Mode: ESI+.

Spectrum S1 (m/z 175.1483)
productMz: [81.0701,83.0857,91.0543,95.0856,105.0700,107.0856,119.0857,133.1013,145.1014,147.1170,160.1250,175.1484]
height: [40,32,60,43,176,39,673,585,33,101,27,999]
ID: Composition C13H19+; not identified further. Confidence 1.00. Elutes at 9.6 min.
Peaks: 175.1484 C13H19+ precursor; 147.1170 C11H15+ (C2H4 lost); 145.1014 C11H13+ (C2H6 lost); 133.1013 C10H13+ (C3H6 lost); 119.0857 C9H11+ (C4H8 lost); 107.0856 C8H11+ (C5H8 lost); 105.0700 C8H9+ (C5H10 lost); 95.0856 C7H11+ (C6H8 lost); 91.0543 C7H7+ (C6H12 lost); 83.0857 C6H11+ (C7H8 lost); 81.0701 C6H9+ (C7H10 lost)

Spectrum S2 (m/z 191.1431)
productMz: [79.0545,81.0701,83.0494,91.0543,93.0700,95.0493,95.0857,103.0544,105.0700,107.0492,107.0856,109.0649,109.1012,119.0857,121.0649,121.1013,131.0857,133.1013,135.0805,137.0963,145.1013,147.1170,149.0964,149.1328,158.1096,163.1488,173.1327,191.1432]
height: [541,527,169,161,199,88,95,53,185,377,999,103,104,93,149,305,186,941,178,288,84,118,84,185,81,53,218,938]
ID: Composition C13H19O+; not identified further. Confidence 1.00. Elutes at 9.6 min.
Peaks: 191.1432 C13H19O+ precursor; 173.1327 C13H17+ (H2O lost); 163.1488 C12H19+ (CO lost); 149.1328 C11H17+ (C2H2O lost); 149.0964 C10H13O+ (C3H6 lost); 147.1170 C11H15+ (C2H4O lost); 145.1013 C11H13+ (C2H6O lost); 137.0963 C9H13O+ (C4H6 lost); 135.0805 C9H11O+ (C4H8 lost); 133.1013 C10H13+ (C3H6O lost); 131.0857 C10H11+ (C3H8O lost); 121.1013 C9H13+ (C4H6O lost); 121.0649 C8H9O+ (C5H10 lost); 119.0857 C9H11+ (C4H8O lost); 109.1012 C8H13+ (C5H6O lost); 109.0649 C7H9O+ (C6H10 lost); 107.0856 C8H11+ (C5H8O lost); 107.0492 C7H7O+ (C6H12 lost); 105.0700 C8H9+ (C5H10O lost); 103.0544 C8H7+ (C5H12O lost); 95.0857 C7H11+ (C6H8O lost); 95.0493 C6H7O+ (C7H12 lost); 93.0700 C7H9+ (C6H10O lost); 91.0543 C7H7+ (C6H12O lost); 83.0494 C5H7O+ (C8H12 lost); 81.0701 C6H9+ (C7H10O lost); 79.0545 C6H7+ (C7H12O lost)

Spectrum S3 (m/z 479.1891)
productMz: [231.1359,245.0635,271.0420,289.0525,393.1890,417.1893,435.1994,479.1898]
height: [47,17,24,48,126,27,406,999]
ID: Ion C22H32NaO10+, likely [M+Na]+ of C22H32O10; structure open. Confidence 0.97. Elutes at 9.6 min.
Candidates for C22H32O10 [M+Na]+, with the chance of each: CC1=CC(=O)CC(C)(C)C1C=CC(C)OC1OC(COC(=O)CC(=O)O)C(O)C(O)C1O (in silico) 0.16; not listed 0.84
Peaks: 479.1898 C22H32NaO10+ precursor; 435.1994 C21H32NaO8+ (CO2 lost); 417.1893 C21H30NaO7+ (CH2O3 lost); 393.1890 C19H30NaO7+ (C3H2O3 lost); 289.0525 C9H14NaO9+ (C13H18O lost); 271.0420 C9H12NaO8+; 245.0635 C8H14NaO7+; 231.1359 C13H20NaO2+

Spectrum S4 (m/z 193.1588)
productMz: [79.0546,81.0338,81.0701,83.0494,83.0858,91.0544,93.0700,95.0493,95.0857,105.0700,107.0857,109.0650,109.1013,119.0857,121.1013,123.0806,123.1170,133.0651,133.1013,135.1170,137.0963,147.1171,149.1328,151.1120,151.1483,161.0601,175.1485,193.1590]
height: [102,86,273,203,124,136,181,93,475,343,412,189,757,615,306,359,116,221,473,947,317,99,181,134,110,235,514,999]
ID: Composition C13H21O+; not identified further. Confidence 1.00. Elutes at 9.6 min.
Peaks: 193.1590 C13H21O+ precursor; 175.1485 C13H19+ (H2O lost); 151.1483 C11H19+ (C2H2O lost); 151.1120 C10H15O+ (C3H6 lost); 149.1328 C11H17+ (C2H4O lost); 147.1171 C11H15+ (C2H6O lost); 137.0963 C9H13O+ (C4H8 lost); 135.1170 C10H15+ (C3H6O lost); 133.1013 C10H13+ (C3H8O lost); 123.1170 C9H15+ (C4H6O lost); 123.0806 C8H11O+ (C5H10 lost); 121.1013 C9H13+ (C4H8O lost); 119.0857 C9H11+ (C4H10O lost); 109.1013 C8H13+ (C5H8O lost); 109.0650 C7H9O+ (C6H12 lost); 107.0857 C8H11+ (C5H10O lost); 105.0700 C8H9+ (C5H12O lost); 95.0857 C7H11+ (C6H10O lost); 95.0493 C6H7O+ (C7H14 lost); 93.0700 C7H9+ (C6H12O lost); 91.0544 C7H7+ (C6H14O lost); 83.0858 C6H11+ (C7H10O lost); 83.0494 C5H7O+ (C8H14 lost); 81.0701 C6H9+ (C7H12O lost); 81.0338 C5H5O+ (C8H16 lost); 79.0546 C6H7+ (C7H14O lost)

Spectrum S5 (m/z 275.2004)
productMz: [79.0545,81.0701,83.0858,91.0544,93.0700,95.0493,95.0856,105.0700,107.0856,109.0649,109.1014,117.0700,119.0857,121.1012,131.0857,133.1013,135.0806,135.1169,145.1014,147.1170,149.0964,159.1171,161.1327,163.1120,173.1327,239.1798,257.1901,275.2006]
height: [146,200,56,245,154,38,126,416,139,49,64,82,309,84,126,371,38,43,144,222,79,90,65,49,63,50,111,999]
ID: Composition C18H27O2+; not identified further. Likely class: Fatty Acyls. Confidence 1.00. Elutes at 9.6 min.
Peaks: 275.2006 C18H27O2+ precursor; 257.1901 C18H25O+ (H2O lost); 239.1798 C18H23+ (2 H2O lost); 173.1327 C13H17+ (C5H10O2 lost); 163.1120 C11H15O+ (C7H12O lost); 161.1327 C12H17+ (C6H10O2 lost); 159.1171 C12H15+ (C6H12O2 lost); 149.0964 C10H13O+ (C8H14O lost); 147.1170 C11H15+ (C7H12O2 lost); 145.1014 C11H13+ (C7H14O2 lost); 135.1169 C10H15+ (C8H12O2 lost); 135.0806 C9H11O+ (C9H16O lost); 133.1013 C10H13+ (C8H14O2 lost); 131.0857 C10H11+ (C8H16O2 lost); 121.1012 C9H13+ (C9H14O2 lost); 119.0857 C9H11+ (C9H16O2 lost); 117.0700 C9H9+ (C9H18O2 lost); 109.1014 C8H13+ (C10H14O2 lost); 109.0649 C7H9O+ (C11H18O lost); 107.0856 C8H11+ (C10H16O2 lost); 105.0700 C8H9+ (C10H18O2 lost); 95.0856 C7H11+ (C11H16O2 lost); 95.0493 C6H7O+ (C12H20O lost); 93.0700 C7H9+ (C11H18O2 lost); 91.0544 C7H7+ (C11H20O2 lost); 83.0858 C6H11+ (C12H16O2 lost); 81.0701 C6H9+ (C12H18O2 lost); 79.0545 C6H7+ (C12H20O2 lost)

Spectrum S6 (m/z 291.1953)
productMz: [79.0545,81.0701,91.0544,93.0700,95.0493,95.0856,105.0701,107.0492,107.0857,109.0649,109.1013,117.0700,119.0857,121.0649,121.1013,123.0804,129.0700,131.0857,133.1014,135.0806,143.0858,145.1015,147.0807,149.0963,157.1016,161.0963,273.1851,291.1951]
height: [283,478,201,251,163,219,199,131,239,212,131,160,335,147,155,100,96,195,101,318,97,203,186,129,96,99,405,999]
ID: Level 3: related to the [M+H-H2O]+ ion of FA 18:4+1O, CCC=CCC1C(=O)C=CC1CCCCCCCC(=O)O, with +O (+15.9949 Da). Ion formula C18H27O3+. Suggests an extra oxygen (hydroxylated or oxidized form). The link is tentative. Elutes at 9.7 min.
Peaks: 291.1951 C18H27O3+ precursor; 273.1851 C18H25O2+ (H2O lost); 161.0963 C11H13O+ (C7H14O2 lost); 157.1016 C12H13+ (C6H14O3 lost); 149.0963 C10H13O+ (C8H14O2 lost); 147.0807 C10H11O+ (C8H16O2 lost); 145.1015 C11H13+ (C7H14O3 lost); 143.0858 C11H11+ (C7H16O3 lost); 135.0806 C9H11O+ (C9H16O2 lost); 133.1014 C10H13+ (C8H14O3 lost); 131.0857 C10H11+ (C8H16O3 lost); 129.0700 C10H9+ (C8H18O3 lost); 123.0804 C8H11O+ (C10H16O2 lost); 121.1013 C9H13+ (C9H14O3 lost); 121.0649 C8H9O+ (C10H18O2 lost); 119.0857 C9H11+ (C9H16O3 lost); 117.0700 C9H9+ (C9H18O3 lost); 109.1013 C8H13+ (C10H14O3 lost); 109.0649 C7H9O+ (C11H18O2 lost); 107.0857 C8H11+ (C10H16O3 lost); 107.0492 C7H7O+ (C11H20O2 lost); 105.0701 C8H9+ (C10H18O3 lost); 95.0856 C7H11+ (C11H16O3 lost); 95.0493 C6H7O+ (C12H20O2 lost); 93.0700 C7H9+ (C11H18O3 lost); 91.0544 C7H7+; 81.0701 C6H9+; 79.0545 C6H7+

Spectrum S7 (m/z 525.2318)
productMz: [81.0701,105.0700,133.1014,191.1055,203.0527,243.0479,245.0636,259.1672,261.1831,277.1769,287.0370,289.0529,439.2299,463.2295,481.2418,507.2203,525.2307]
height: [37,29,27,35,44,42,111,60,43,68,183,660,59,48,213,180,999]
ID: Ion C24H38NaO11+, likely [M+Na]+ of C24H38O11; structure open. Confidence 0.91. Elutes at 9.7 min.
Peaks: 525.2307 C24H38NaO11+ precursor; 507.2203 C24H36NaO10+ (H2O lost); 481.2418 C23H38NaO9+ (CO2 lost); 463.2295 C23H36NaO8+ (CH2O3 lost); 439.2299 C21H36NaO8+ (C3H2O3 lost); 289.0529 C9H14NaO9+; 287.0370 C9H12NaO9+; 277.1769 C15H26NaO3+; 261.1831 C15H26NaO2+; 259.1672 C15H24NaO2+; 245.0636 C8H14NaO7+; 243.0479 C8H12NaO7+; 203.0527 C6H12NaO6+; 191.1055 C10H16NaO2+; 133.1014 C10H13+; 105.0700 C8H9+; 81.0701 C6H9+

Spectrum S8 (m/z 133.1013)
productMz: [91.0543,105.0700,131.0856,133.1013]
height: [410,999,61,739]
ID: Composition C10H13+; not identified further. Confidence 1.00. Elutes at 9.7 min.
Peaks: 133.1013 C10H13+ precursor; 105.0700 C8H9+ (C2H4 lost); 91.0543 C7H7+ (C3H6 lost)

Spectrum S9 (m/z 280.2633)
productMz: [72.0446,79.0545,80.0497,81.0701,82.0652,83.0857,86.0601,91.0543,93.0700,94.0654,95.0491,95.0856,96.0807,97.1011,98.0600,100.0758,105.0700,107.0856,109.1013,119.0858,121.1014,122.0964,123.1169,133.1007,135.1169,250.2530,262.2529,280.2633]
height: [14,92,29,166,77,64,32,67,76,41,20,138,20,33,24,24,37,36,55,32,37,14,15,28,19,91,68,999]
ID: Composition C18H34NO+; not identified further. Confidence 0.98. Elutes at 9.8 min.
Peaks: 280.2633 C18H34NO+ precursor; 262.2529 C18H32N+ (H2O lost); 250.2530 C17H32N+ (CH2O lost); 135.1169 C10H15+ (C8H19NO lost); 133.1007 C10H13+ (C8H21NO lost); 123.1169 C9H15+ (C9H19NO lost); 122.0964 C8H12N+ (C10H22O lost); 121.1014 C9H13+ (C9H21NO lost); 119.0858 C9H11+ (C9H23NO lost); 109.1013 C8H13+ (C10H21NO lost); 107.0856 C8H11+ (C10H23NO lost); 105.0700 C8H9+ (C10H25NO lost); 100.0758 C5H10NO+ (C13H24 lost); 98.0600 C5H8NO+ (C13H26 lost); 97.1011 C7H13+ (C11H21NO lost); 96.0807 C6H10N+ (C12H24O lost); 95.0856 C7H11+ (C11H23NO lost); 95.0491 C6H7O+ (C12H27N lost); 94.0654 C6H8N+ (C12H26O lost); 93.0700 C7H9+ (C11H25NO lost); 91.0543 C7H7+ (C11H27NO lost); 86.0601 C4H8NO+ (C14H26 lost); 83.0857 C6H11+ (C12H23NO lost); 82.0652 C5H8N+ (C13H26O lost); 81.0701 C6H9+ (C12H25NO lost); 80.0497 C5H6N+; 79.0545 C6H7+; 72.0446 C3H6NO+

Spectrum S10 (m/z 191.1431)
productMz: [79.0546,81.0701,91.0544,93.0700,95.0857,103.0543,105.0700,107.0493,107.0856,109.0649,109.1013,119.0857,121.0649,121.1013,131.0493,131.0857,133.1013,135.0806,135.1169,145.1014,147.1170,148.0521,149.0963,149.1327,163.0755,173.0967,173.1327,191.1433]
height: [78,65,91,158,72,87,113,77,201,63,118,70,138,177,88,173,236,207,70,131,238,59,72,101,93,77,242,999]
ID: Composition C13H19O+; not identified further. Confidence 1.00. Elutes at 9.9 min.
Peaks: 191.1433 C13H19O+ precursor; 173.1327 C13H17+ (H2O lost); 149.1327 C11H17+ (C2H2O lost); 149.0963 C10H13O+ (C3H6 lost); 147.1170 C11H15+ (C2H4O lost); 145.1014 C11H13+ (C2H6O lost); 135.1169 C10H15+ (C3H4O lost); 135.0806 C9H11O+ (C4H8 lost); 133.1013 C10H13+ (C3H6O lost); 131.0857 C10H11+ (C3H8O lost); 121.1013 C9H13+ (C4H6O lost); 121.0649 C8H9O+ (C5H10 lost); 119.0857 C9H11+ (C4H8O lost); 109.1013 C8H13+ (C5H6O lost); 109.0649 C7H9O+ (C6H10 lost); 107.0856 C8H11+ (C5H8O lost); 107.0493 C7H7O+ (C6H12 lost); 105.0700 C8H9+ (C5H10O lost); 103.0543 C8H7+ (C5H12O lost); 95.0857 C7H11+ (C6H8O lost); 93.0700 C7H9+ (C6H10O lost); 91.0544 C7H7+ (C6H12O lost); 81.0701 C6H9+ (C7H10O lost); 79.0546 C6H7+ (C7H12O lost)

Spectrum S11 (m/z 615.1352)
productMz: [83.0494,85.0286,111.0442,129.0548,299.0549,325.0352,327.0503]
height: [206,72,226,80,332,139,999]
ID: Composition C29H27O15+; not identified further. Confidence 0.97. Elutes at 9.9 min.
Peaks: 327.0503 C17H11O7+; 325.0352 C17H9O7+; 299.0549 C16H11O6+; 129.0548 C6H9O3+; 111.0442 C6H7O2+; 85.0286 C4H5O2+; 83.0494 C5H7O+

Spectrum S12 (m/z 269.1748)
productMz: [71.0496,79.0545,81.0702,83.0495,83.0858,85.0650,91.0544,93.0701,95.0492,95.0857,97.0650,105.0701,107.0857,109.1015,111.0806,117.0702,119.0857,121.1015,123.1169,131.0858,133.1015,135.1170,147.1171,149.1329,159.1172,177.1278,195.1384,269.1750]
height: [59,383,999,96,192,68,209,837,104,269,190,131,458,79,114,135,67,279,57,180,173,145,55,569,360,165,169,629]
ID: Composition C15H25O4+; not identified further. Confidence 1.00. Elutes at 10.0 min.
Peaks: 269.1750 C15H25O4+ precursor; 195.1384 C12H19O2+ (C3H6O2 lost); 177.1278 C12H17O+ (C3H8O3 lost); 159.1172 C12H15+ (C3H10O4 lost); 149.1329 C11H17+ (C4H8O4 lost); 147.1171 C11H15+ (C4H10O4 lost); 135.1170 C10H15+ (C5H10O4 lost); 133.1015 C10H13+ (C5H12O4 lost); 131.0858 C10H11+ (C5H14O4 lost); 123.1169 C9H15+ (C6H10O4 lost); 121.1015 C9H13+ (C6H12O4 lost); 119.0857 C9H11+ (C6H14O4 lost); 117.0702 C9H9+ (C6H16O4 lost); 111.0806 C7H11O+ (C8H14O3 lost); 109.1015 C8H13+ (C7H12O4 lost); 107.0857 C8H11+ (C7H14O4 lost); 105.0701 C8H9+ (C7H16O4 lost); 97.0650 C6H9O+ (C9H16O3 lost); 95.0857 C7H11+ (C8H14O4 lost); 95.0492 C6H7O+ (C9H18O3 lost); 93.0701 C7H9+ (C8H16O4 lost); 91.0544 C7H7+ (C8H18O4 lost); 85.0650 C5H9O+ (C10H16O3 lost); 83.0858 C6H11+ (C9H14O4 lost); 83.0495 C5H7O+ (C10H18O3 lost); 81.0702 C6H9+ (C9H16O4 lost); 79.0545 C6H7+ (C9H18O4 lost); 71.0496 C4H7O+ (C11H18O3 lost)

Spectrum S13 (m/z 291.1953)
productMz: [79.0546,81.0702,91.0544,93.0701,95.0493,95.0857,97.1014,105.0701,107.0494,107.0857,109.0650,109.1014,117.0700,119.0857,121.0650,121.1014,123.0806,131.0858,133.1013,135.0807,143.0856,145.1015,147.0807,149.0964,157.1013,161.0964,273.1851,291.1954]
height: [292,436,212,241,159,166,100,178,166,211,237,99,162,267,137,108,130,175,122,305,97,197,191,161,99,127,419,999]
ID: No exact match. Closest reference: FA 18:2;O3 ([M+H-2H2O]+ 293.2111), shifted by -2.0157 (-H2). That gives C18H27O3+. The formula is firmer than the structure. Elutes at 10.0 min.
Peaks: 291.1954 C18H27O3+ precursor; 273.1851 C18H25O2+ (H2O lost); 161.0964 C11H13O+ (C7H14O2 lost); 157.1013 C12H13+ (C6H14O3 lost); 149.0964 C10H13O+ (C8H14O2 lost); 147.0807 C10H11O+ (C8H16O2 lost); 145.1015 C11H13+ (C7H14O3 lost); 143.0856 C11H11+ (C7H16O3 lost); 135.0807 C9H11O+ (C9H16O2 lost); 133.1013 C10H13+ (C8H14O3 lost); 131.0858 C10H11+ (C8H16O3 lost); 123.0806 C8H11O+ (C10H16O2 lost); 121.1014 C9H13+ (C9H14O3 lost); 121.0650 C8H9O+ (C10H18O2 lost); 119.0857 C9H11+ (C9H16O3 lost); 117.0700 C9H9+ (C9H18O3 lost); 109.1014 C8H13+ (C10H14O3 lost); 109.0650 C7H9O+ (C11H18O2 lost); 107.0857 C8H11+ (C10H16O3 lost); 107.0494 C7H7O+ (C11H20O2 lost); 105.0701 C8H9+ (C10H18O3 lost); 97.1014 C7H13+ (C11H14O3 lost); 95.0857 C7H11+ (C11H16O3 lost); 95.0493 C6H7O+ (C12H20O2 lost); 93.0701 C7H9+ (C11H18O3 lost); 91.0544 C7H7+; 81.0702 C6H9+; 79.0546 C6H7+

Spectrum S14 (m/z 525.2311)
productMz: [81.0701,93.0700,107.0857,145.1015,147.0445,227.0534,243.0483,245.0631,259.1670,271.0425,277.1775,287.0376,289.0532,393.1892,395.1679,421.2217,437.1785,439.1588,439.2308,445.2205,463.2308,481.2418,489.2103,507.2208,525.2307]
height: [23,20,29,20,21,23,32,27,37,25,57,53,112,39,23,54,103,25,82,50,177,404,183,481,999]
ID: Ion C24H38NaO11+, likely [M+Na]+ of C24H38O11; structure open. Confidence 0.97. Elutes at 10.0 min.
Peaks: 525.2307 C24H38NaO11+ precursor; 507.2208 C24H36NaO10+ (H2O lost); 481.2418 C23H38NaO9+ (CO2 lost); 463.2308 C23H36NaO8+ (CH2O3 lost); 445.2205 C23H34NaO7+ (CH4O4 lost); 439.2308 C21H36NaO8+ (C3H2O3 lost); 437.1785 C20H30NaO9+ (C4H8O2 lost); 395.1679 C18H28NaO8+ (C6H10O3 lost); 393.1892 C19H30NaO7+ (C5H8O4 lost); 289.0532 C9H14NaO9+; 287.0376 C9H12NaO9+; 277.1775 C15H26NaO3+; 271.0425 C9H12NaO8+; 259.1670 C15H24NaO2+; 245.0631 C8H14NaO7+; 243.0483 C8H12NaO7+; 227.0534 C8H12NaO6+; 147.0445 C9H7O2+; 145.1015 C11H13+; 107.0857 C8H11+; 93.0700 C7H9+; 81.0701 C6H9+

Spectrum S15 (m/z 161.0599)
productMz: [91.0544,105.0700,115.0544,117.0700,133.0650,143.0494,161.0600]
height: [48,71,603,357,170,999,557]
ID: Composition C10H9O2+; not identified further. Confidence 1.00. Elutes at 10.0 min.
Peaks: 161.0600 C10H9O2+ precursor; 143.0494 C10H7O+ (H2O lost); 133.0650 C9H9O+ (CO lost); 117.0700 C9H9+ (CO2 lost); 115.0544 C9H7+ (CH2O2 lost); 105.0700 C8H9+ (C2O2 lost); 91.0544 C7H7+ (C3H2O2 lost)

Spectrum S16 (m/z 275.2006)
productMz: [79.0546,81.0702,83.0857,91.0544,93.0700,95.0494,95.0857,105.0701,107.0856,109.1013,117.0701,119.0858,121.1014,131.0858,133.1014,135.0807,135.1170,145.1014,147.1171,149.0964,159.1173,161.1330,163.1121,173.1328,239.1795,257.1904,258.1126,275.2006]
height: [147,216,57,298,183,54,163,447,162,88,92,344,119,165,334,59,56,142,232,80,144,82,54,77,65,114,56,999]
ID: Composition C18H27O2+; not identified further. Confidence 1.00. Elutes at 10.0 min.
Peaks: 275.2006 C18H27O2+ precursor; 257.1904 C18H25O+ (H2O lost); 239.1795 C18H23+ (2 H2O lost); 173.1328 C13H17+ (C5H10O2 lost); 163.1121 C11H15O+ (C7H12O lost); 161.1330 C12H17+ (C6H10O2 lost); 159.1173 C12H15+ (C6H12O2 lost); 149.0964 C10H13O+ (C8H14O lost); 147.1171 C11H15+ (C7H12O2 lost); 145.1014 C11H13+ (C7H14O2 lost); 135.1170 C10H15+ (C8H12O2 lost); 135.0807 C9H11O+ (C9H16O lost); 133.1014 C10H13+ (C8H14O2 lost); 131.0858 C10H11+ (C8H16O2 lost); 121.1014 C9H13+ (C9H14O2 lost); 119.0858 C9H11+ (C9H16O2 lost); 117.0701 C9H9+ (C9H18O2 lost); 109.1013 C8H13+ (C10H14O2 lost); 107.0856 C8H11+ (C10H16O2 lost); 105.0701 C8H9+ (C10H18O2 lost); 95.0857 C7H11+ (C11H16O2 lost); 95.0494 C6H7O+ (C12H20O lost); 93.0700 C7H9+ (C11H18O2 lost); 91.0544 C7H7+ (C11H20O2 lost); 83.0857 C6H11+ (C12H16O2 lost); 81.0702 C6H9+ (C12H18O2 lost); 79.0546 C6H7+ (C12H20O2 lost)

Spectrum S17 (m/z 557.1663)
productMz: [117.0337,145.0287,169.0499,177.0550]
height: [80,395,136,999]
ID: Composition C28H29O12+; not identified further. Likely class: Cinnamic acids and derivatives. Confidence 0.91. Elutes at 10.1 min.
Peaks: 177.0550 C10H9O3+; 169.0499 C8H9O4+; 145.0287 C9H5O2+; 117.0337 C8H5O+

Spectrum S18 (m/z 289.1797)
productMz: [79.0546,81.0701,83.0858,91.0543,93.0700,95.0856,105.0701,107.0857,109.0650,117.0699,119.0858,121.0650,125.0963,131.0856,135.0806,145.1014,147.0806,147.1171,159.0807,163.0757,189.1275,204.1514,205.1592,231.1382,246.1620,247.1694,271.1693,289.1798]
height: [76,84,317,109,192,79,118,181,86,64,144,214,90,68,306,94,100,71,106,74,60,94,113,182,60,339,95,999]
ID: Composition C18H25O3+; not identified further. Confidence 1.00. Elutes at 10.1 min.
Peaks: 289.1798 C18H25O3+ precursor; 271.1693 C18H23O2+ (H2O lost); 247.1694 C16H23O2+ (C2H2O lost); 246.1620 C16H22O2+•; 231.1382 C15H19O2+ (C3H6O lost); 205.1592 C14H21O+ (C4H4O2 lost); 204.1514 C14H20O+•; 189.1275 C13H17O+ (C5H8O2 lost); 163.0757 C10H11O2+ (C8H14O lost); 159.0807 C11H11O+ (C7H14O2 lost); 147.1171 C11H15+ (C7H10O3 lost); 147.0806 C10H11O+ (C8H14O2 lost); 145.1014 C11H13+ (C7H12O3 lost); 135.0806 C9H11O+ (C9H14O2 lost); 131.0856 C10H11+ (C8H14O3 lost); 125.0963 C8H13O+ (C10H12O2 lost); 121.0650 C8H9O+ (C10H16O2 lost); 119.0858 C9H11+ (C9H14O3 lost); 117.0699 C9H9+ (C9H16O3 lost); 109.0650 C7H9O+ (C11H16O2 lost); 107.0857 C8H11+ (C10H14O3 lost); 105.0701 C8H9+ (C10H16O3 lost); 95.0856 C7H11+ (C11H14O3 lost); 93.0700 C7H9+ (C11H16O3 lost); 91.0543 C7H7+ (C11H18O3 lost); 83.0858 C6H11+; 81.0701 C6H9+; 79.0546 C6H7+

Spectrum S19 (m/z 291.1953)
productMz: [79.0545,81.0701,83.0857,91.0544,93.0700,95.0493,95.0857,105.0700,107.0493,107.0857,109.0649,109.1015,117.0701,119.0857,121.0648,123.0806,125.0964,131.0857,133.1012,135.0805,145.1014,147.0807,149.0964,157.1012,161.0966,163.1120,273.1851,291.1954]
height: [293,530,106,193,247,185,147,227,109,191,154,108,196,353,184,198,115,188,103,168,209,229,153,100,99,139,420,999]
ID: Level 3: related to the [M+H]+ ion of 8-[3-oxo-2-[(E)-pent-2-enyl]cyclopenten-1-yl]octanoic acid, CCC=CCC1=C(CCCCCCCC(=O)O)CCC1=O, with -H2 (-2.0157 Da). That gives C18H26O3 ([M+H]+). Suggests two fewer hydrogens (one more ring or double bond). The formula is firmer than the structure. Elutes at 10.1 min.
Peaks: 291.1954 C18H27O3+ precursor; 273.1851 C18H25O2+ (H2O lost); 163.1120 C11H15O+ (C7H12O2 lost); 161.0966 C11H13O+ (C7H14O2 lost); 157.1012 C12H13+ (C6H14O3 lost); 149.0964 C10H13O+ (C8H14O2 lost); 147.0807 C10H11O+ (C8H16O2 lost); 145.1014 C11H13+ (C7H14O3 lost); 135.0805 C9H11O+ (C9H16O2 lost); 133.1012 C10H13+ (C8H14O3 lost); 131.0857 C10H11+ (C8H16O3 lost); 123.0806 C8H11O+ (C10H16O2 lost); 121.0648 C8H9O+ (C10H18O2 lost); 119.0857 C9H11+ (C9H16O3 lost); 117.0701 C9H9+ (C9H18O3 lost); 109.1015 C8H13+ (C10H14O3 lost); 109.0649 C7H9O+ (C11H18O2 lost); 107.0857 C8H11+ (C10H16O3 lost); 107.0493 C7H7O+ (C11H20O2 lost); 105.0700 C8H9+ (C10H18O3 lost); 95.0857 C7H11+ (C11H16O3 lost); 95.0493 C6H7O+ (C12H20O2 lost); 93.0700 C7H9+ (C11H18O3 lost); 91.0544 C7H7+; 81.0701 C6H9+; 79.0545 C6H7+

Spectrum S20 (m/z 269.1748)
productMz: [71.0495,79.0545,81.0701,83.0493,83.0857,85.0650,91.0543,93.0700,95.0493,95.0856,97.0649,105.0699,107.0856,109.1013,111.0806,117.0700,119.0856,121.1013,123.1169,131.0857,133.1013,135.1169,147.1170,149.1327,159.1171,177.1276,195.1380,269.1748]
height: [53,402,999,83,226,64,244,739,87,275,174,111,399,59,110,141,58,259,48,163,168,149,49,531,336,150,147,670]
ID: Composition C15H25O4+; not identified further. Confidence 1.00. Elutes at 10.1 min.
Peaks: 269.1748 C15H25O4+ precursor; 195.1380 C12H19O2+ (C3H6O2 lost); 177.1276 C12H17O+ (C3H8O3 lost); 159.1171 C12H15+ (C3H10O4 lost); 149.1327 C11H17+ (C4H8O4 lost); 147.1170 C11H15+ (C4H10O4 lost); 135.1169 C10H15+ (C5H10O4 lost); 133.1013 C10H13+ (C5H12O4 lost); 131.0857 C10H11+ (C5H14O4 lost); 123.1169 C9H15+ (C6H10O4 lost); 121.1013 C9H13+ (C6H12O4 lost); 119.0856 C9H11+ (C6H14O4 lost); 117.0700 C9H9+ (C6H16O4 lost); 111.0806 C7H11O+ (C8H14O3 lost); 109.1013 C8H13+ (C7H12O4 lost); 107.0856 C8H11+ (C7H14O4 lost); 105.0699 C8H9+ (C7H16O4 lost); 97.0649 C6H9O+ (C9H16O3 lost); 95.0856 C7H11+ (C8H14O4 lost); 95.0493 C6H7O+ (C9H18O3 lost); 93.0700 C7H9+ (C8H16O4 lost); 91.0543 C7H7+ (C8H18O4 lost); 85.0650 C5H9O+ (C10H16O3 lost); 83.0857 C6H11+ (C9H14O4 lost); 83.0493 C5H7O+ (C10H18O3 lost); 81.0701 C6H9+ (C9H16O4 lost); 79.0545 C6H7+ (C9H18O4 lost); 71.0495 C4H7O+ (C11H18O3 lost)

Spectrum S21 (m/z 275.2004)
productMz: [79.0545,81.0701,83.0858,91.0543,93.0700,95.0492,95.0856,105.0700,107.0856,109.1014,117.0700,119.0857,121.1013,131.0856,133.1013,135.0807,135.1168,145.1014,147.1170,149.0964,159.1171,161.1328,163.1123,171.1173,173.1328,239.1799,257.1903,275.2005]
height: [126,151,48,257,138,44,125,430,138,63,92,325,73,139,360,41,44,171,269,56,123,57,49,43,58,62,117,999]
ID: Composition C18H27O2+; not identified further. Confidence 1.00. Elutes at 10.2 min.
Peaks: 275.2005 C18H27O2+ precursor; 257.1903 C18H25O+ (H2O lost); 239.1799 C18H23+ (2 H2O lost); 173.1328 C13H17+ (C5H10O2 lost); 171.1173 C13H15+ (C5H12O2 lost); 163.1123 C11H15O+ (C7H12O lost); 161.1328 C12H17+ (C6H10O2 lost); 159.1171 C12H15+ (C6H12O2 lost); 149.0964 C10H13O+ (C8H14O lost); 147.1170 C11H15+ (C7H12O2 lost); 145.1014 C11H13+ (C7H14O2 lost); 135.1168 C10H15+ (C8H12O2 lost); 135.0807 C9H11O+ (C9H16O lost); 133.1013 C10H13+ (C8H14O2 lost); 131.0856 C10H11+ (C8H16O2 lost); 121.1013 C9H13+ (C9H14O2 lost); 119.0857 C9H11+ (C9H16O2 lost); 117.0700 C9H9+ (C9H18O2 lost); 109.1014 C8H13+ (C10H14O2 lost); 107.0856 C8H11+ (C10H16O2 lost); 105.0700 C8H9+ (C10H18O2 lost); 95.0856 C7H11+ (C11H16O2 lost); 95.0492 C6H7O+ (C12H20O lost); 93.0700 C7H9+ (C11H18O2 lost); 91.0543 C7H7+ (C11H20O2 lost); 83.0858 C6H11+ (C12H16O2 lost); 81.0701 C6H9+ (C12H18O2 lost); 79.0545 C6H7+ (C12H20O2 lost)

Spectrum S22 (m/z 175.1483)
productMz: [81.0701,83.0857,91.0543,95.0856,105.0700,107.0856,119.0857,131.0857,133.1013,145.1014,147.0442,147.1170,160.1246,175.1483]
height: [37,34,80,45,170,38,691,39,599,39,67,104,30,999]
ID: Composition C13H19+; not identified further. Confidence 1.00. Elutes at 10.2 min.
Candidates for C13H20O [M+H-H2O]+, with the chance of each: 2,5,5-trimethyl-1,3,6,7-tetrahydronaphthalen-2-ol, CC1(O)CC=C2C(=CCCC2(C)C)C1 0.12; CC1=CC2=CC(O)CC(C)(C)C2CC1 (in silico) 0.03; not listed 0.85
Peaks: 175.1483 C13H19+ precursor; 147.1170 C11H15+ (C2H4 lost); 145.1014 C11H13+ (C2H6 lost); 133.1013 C10H13+ (C3H6 lost); 131.0857 C10H11+ (C3H8 lost); 119.0857 C9H11+ (C4H8 lost); 107.0856 C8H11+ (C5H8 lost); 105.0700 C8H9+ (C5H10 lost); 95.0856 C7H11+ (C6H8 lost); 91.0543 C7H7+ (C6H12 lost); 83.0857 C6H11+ (C7H8 lost); 81.0701 C6H9+ (C7H10 lost)

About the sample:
Source given for the study: Solanum lycopersicum
Mass spectrometer: Q Exactive
Study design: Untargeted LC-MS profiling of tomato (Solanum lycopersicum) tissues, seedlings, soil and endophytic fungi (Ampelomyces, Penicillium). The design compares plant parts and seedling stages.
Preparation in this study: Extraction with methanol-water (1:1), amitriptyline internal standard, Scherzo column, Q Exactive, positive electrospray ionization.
Extract: methanol-water (1:1)
Method: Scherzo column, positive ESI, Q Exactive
Project: Tomato Endophyte Positive Mode
